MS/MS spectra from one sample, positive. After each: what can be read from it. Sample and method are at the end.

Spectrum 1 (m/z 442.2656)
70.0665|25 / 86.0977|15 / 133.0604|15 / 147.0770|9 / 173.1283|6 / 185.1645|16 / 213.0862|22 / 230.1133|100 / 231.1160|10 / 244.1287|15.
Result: Ion C20H36N5O6+, likely [M+H]+ of C20H35N5O6; structure open. Confidence 0.96. It comes off at 1.3 min.
Annotated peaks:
  133.0604 = C4H9N2O3+
  147.0770 = C5H11N2O3+
  173.1283 = C8H17N2O2+
  185.1645 = C10H21N2O+
  213.0862 = C9H13N2O4+
  230.1133 = C9H16N3O4+
  244.1287 = C10H18N3O4+
Chance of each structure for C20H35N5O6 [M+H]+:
  CC(C)CC(N)C(=O)NC(C(=O)N1CCCC1C(=O)NC(CC(N)=O)C(=O)O)C(C)C (in silico) 7%
  CCC(C)C(N)C(=O)NC(C(=O)N1CCCC1C(=O)NC(CC(N)=O)C(=O)O)C(C)C (in silico) 4%
  something else 89%

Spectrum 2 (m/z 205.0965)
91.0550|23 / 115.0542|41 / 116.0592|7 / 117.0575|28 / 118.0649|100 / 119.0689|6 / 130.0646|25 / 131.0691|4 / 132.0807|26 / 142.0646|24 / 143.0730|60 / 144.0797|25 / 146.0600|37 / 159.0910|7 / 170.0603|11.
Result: [M+H]+ of Tryptophan (C11H12N2O2); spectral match. c1[nH]c2ccccc2c1CC(N)C(=O)O. It comes off at 1.2 min.
Annotated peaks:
  91.0550 = C7H7+
  115.0542 = C9H7+ (loss of C2H6N2O2)
  117.0575 = C8H7N+•
  118.0649 = C8H8N+ (loss of C3H5NO2)
  130.0646 = C9H8N+ indolylmethyl (quinolinium)
  132.0807 = C9H10N+ (loss of C2H3NO2)
  142.0646 = C10H8N+ (loss of CH5NO2)
  143.0730 = C10H9N+•
  146.0600 = C9H8NO+ (loss of C2H5NO)
  159.0910 = C10H11N2+ tryptophan immonium
  170.0603 = C11H8NO+ (loss of H2O + NH3)

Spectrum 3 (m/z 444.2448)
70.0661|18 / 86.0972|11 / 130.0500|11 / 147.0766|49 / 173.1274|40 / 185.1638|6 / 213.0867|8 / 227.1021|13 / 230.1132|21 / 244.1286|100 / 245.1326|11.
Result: Ion C19H34N5O7+, likely [M+H]+ of C19H33N5O7; structure open. Confidence 0.98. It comes off at 1.4 min.
Annotated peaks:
  86.0972 = C5H12N+
  130.0500 = C5H8NO3+
  147.0766 = C5H11N2O3+
  213.0867 = C9H13N2O4+
  227.1021 = C10H15N2O4+
  230.1132 = C9H16N3O4+
  244.1286 = C10H18N3O4+
Chance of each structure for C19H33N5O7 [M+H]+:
  CCC(C)C(NC(=O)C(N)CO)C(=O)N1CCCC1C(=O)NC(CCC(N)=O)C(=O)O (in silico) 13%
  CC(C)CC(NC(=O)C(N)CO)C(=O)N1CCCC1C(=O)NC(CCC(N)=O)C(=O)O (in silico) 6%
  something else 81%

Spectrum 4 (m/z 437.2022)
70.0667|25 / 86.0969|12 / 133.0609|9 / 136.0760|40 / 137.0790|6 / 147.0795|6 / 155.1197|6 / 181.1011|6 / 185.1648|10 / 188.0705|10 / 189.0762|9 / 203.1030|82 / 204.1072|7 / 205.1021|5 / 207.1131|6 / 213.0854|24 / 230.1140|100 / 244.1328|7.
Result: Ion C20H29N4O7+, likely [M+H]+ of C20H28N4O7; structure open. Confidence 0.95. It comes off at 1.1 min.
Annotated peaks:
  86.0969 = C5H12N+
  133.0609 = C4H9N2O3+
  136.0760 = C8H10NO+
  181.1011 = C14H13+
  185.1648 = C10H21N2O+
  188.0705 = C11H10NO2+
  203.1030 = C8H15N2O4+
  205.1021 = C16H13+
  207.1131 = C11H15N2O2+
  230.1140 = C9H16N3O4+
  244.1328 = C15H18NO2+

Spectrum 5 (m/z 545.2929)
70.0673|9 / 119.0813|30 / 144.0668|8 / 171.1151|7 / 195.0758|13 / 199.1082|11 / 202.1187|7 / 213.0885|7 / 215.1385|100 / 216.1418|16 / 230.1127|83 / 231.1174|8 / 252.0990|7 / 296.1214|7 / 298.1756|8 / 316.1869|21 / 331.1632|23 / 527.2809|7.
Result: Ion C23H41N6O9+, likely [M+H]+ of C23H40N6O9; structure open. Confidence 0.98. It comes off at 1.6 min.
Annotated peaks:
  119.0813 = C4H11N2O2+
  195.0758 = C9H11N2O3+
  199.1082 = C9H15N2O3+
  202.1187 = C8H16N3O3+
  213.0885 = C10H9N6+
  215.1385 = C10H19N2O3+
  230.1127 = C9H16N3O4+
  298.1756 = C14H24N3O4+
  316.1869 = C14H26N3O5+
  331.1632 = C15H25NO7+•
  527.2809 = C23H39N6O8+ (loss of H2O)
Chance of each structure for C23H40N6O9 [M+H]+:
  CC(C)C(NC(=O)C1CCCN1C(=O)C(NC(=O)C(CCC(N)=O)NC(=O)C(N)C(C)O)C(C)O)C(=O)O (in silico) 22%
  something else 78%

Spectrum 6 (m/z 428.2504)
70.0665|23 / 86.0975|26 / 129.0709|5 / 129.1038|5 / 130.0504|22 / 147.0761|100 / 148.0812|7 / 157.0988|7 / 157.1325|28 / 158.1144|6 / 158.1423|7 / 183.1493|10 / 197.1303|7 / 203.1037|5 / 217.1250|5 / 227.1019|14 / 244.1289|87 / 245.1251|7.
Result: Ion C19H34N5O6+, likely [M+H]+ of C19H33N5O6; structure open. Likely class: Polypeptides. Confidence 0.93. It comes off at 1.6 min.
Annotated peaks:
  129.0709 = C10H9+
  130.0504 = C5H8NO3+
  147.0761 = C5H11N2O3+
  183.1493 = C10H19N2O+
  227.1019 = C10H15N2O4+
  244.1289 = C10H18N3O4+
  245.1251 = C9H17N4O4+
Chance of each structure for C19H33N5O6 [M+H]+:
  CCC(C)C(NC(=O)C(C)N)C(=O)N1CCCC1C(=O)NC(CCC(N)=O)C(=O)O (in silico) 10%
  CC(C)CC(NC(=O)C(C)N)C(=O)N1CCCC1C(=O)NC(CCC(N)=O)C(=O)O (in silico) 7%
  something else 83%

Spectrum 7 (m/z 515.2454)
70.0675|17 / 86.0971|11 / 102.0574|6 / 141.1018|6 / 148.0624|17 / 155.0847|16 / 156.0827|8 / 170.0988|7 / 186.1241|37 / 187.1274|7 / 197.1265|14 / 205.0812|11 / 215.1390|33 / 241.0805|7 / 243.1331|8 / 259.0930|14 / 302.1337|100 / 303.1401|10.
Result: Ion C21H35N6O9+, likely [M+H]+ of C21H34N6O9; structure open. Confidence 0.95. It comes off at 1.2 min.
Annotated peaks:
  86.0971 = C5H12N+
  141.1018 = C7H13N2O+
  148.0624 = C6H6N5+
  155.0847 = C12H11+
  186.1241 = C8H16N3O2+
  197.1265 = C8H15N5O+•
  205.0812 = C7H13N2O5+
  215.1390 = C10H19N2O3+
  243.1331 = C11H19N2O4+
  302.1337 = C12H20N3O6+
Chance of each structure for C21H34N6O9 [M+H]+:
  CC(C)C(NC(=O)C(N)CC(N)=O)C(=O)N1CCCC1C(=O)NCC(=O)NC(CCC(=O)O)C(=O)O (in silico) 13%
  something else 87%

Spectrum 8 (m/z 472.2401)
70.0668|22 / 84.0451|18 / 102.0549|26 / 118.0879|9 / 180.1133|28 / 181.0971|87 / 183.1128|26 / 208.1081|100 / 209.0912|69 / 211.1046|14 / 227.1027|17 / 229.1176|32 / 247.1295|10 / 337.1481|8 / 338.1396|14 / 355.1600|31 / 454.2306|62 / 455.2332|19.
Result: Ion C20H34N5O8+, likely [M+H]+ of C20H33N5O8; structure open. Confidence 0.97. It comes off at 1.6 min.
Annotated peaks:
  84.0451 = C4H6NO+
  102.0549 = C4H8NO2+
  180.1133 = C9H14N3O+
  181.0971 = C9H13N2O2+
  183.1128 = C9H15N2O2+
  208.1081 = C10H14N3O2+
  209.0912 = C10H13N2O3+
  211.1046 = C5H15N4O5+
  227.1027 = C10H15N2O4+
  229.1176 = C10H17N2O4+
  247.1295 = C10H19N2O5+
  355.1600 = C15H23N4O6+
  454.2306 = C20H32N5O7+ (loss of H2O)
Chance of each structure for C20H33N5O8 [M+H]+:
  CC(C)C(NC(=O)C(CCC(=O)O)NC(=O)C1CCCN1C(=O)C(N)CCC(N)=O)C(=O)O (in silico) 12%
  something else 88%

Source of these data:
Organism or sample type: Pseudomonas aeruginosa
Mass spectrometer: maXis
This injection: strain: PA14; method: Bruker maXis LC-MS/MS
Study: MIMB Feature Based Molecular Networking for Metabolite Annotation Sample Data
Repository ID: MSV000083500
